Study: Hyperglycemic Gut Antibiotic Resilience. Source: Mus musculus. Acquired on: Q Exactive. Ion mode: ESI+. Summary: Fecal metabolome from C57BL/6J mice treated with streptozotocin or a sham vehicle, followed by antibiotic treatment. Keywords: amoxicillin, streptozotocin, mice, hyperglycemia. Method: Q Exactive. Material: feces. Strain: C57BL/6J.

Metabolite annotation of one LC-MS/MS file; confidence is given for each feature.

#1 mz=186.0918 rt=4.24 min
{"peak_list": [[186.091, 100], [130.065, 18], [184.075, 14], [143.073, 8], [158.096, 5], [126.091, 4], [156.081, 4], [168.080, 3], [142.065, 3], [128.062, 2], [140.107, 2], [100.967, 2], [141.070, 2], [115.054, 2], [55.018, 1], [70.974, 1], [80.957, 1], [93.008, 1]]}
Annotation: C12H12NO+ fits the precursor and fragments; [M+H]+ of C12H11NO. Structure not assigned.
Peak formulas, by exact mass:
  55.018 = C3H3O+
  115.054 = C9H7+ (C3H5NO lost)
  128.062 = C10H8+•
  130.065 = C9H8N+ (C3H4O lost)
  141.070 = C11H9+ (CH3NO lost)
  142.065 = C10H8N+ (C2H4O lost)
  143.073 = C10H9N+•
  156.081 = C11H10N+ (CH2O lost)
  158.096 = C11H12N+ (CO lost)
  168.080 = C12H10N+ (H2O lost)
  186.091 = C12H12NO+ (precursor)

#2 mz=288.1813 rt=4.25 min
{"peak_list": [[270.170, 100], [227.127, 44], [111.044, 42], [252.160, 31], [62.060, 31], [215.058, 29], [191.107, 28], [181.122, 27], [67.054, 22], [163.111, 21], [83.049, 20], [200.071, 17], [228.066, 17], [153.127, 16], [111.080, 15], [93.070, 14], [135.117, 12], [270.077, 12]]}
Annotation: Likely formula C14H25NO5 ([M+H]+, ion C14H26NO5+).
Ranked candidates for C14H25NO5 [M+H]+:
  O=C(O)CCCCCCCC(=O)CCC(=O)NCCO 0.26
  something else 0.74
Peak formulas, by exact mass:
  62.060 = C2H8NO+
  67.054 = C5H7+
  83.049 = C5H7O+
  93.070 = C7H9+
  111.044 = C6H7O2+
  111.080 = C7H11O+
  135.117 = C10H15+
  153.127 = C10H17O+
  163.111 = C11H15O+
  181.122 = C11H17O2+
  191.107 = C12H15O2+ (C2H11NO3 lost)
  227.127 = C12H19O4+ (C2H7NO lost)
  252.160 = C14H22NO3+ (2 H2O lost)
  270.170 = C14H24NO4+ (H2O lost)

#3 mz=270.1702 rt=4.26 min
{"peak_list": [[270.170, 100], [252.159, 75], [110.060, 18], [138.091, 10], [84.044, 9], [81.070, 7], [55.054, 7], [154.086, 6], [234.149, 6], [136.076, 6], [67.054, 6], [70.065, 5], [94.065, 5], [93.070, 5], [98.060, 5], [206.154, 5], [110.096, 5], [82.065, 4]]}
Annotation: Composition C14H24NO4+; not identified further.
Peak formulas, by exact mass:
  55.054 = C4H7+
  67.054 = C5H7+
  70.065 = C4H8N+
  81.070 = C6H9+
  82.065 = C5H8N+
  84.044 = C4H6NO+
  93.070 = C7H9+
  94.065 = C6H8N+
  98.060 = C5H8NO+
  110.060 = C6H8NO+
  110.096 = C7H12N+
  136.076 = C8H10NO+
  138.091 = C8H12NO+
  154.086 = C8H12NO2+
  206.154 = C13H20NO+ (CH2O2 + H2O lost)
  234.149 = C14H20NO2+ (2 H2O lost)
  252.159 = C14H22NO3+ (H2O lost)
  270.170 = C14H24NO4+ (precursor)
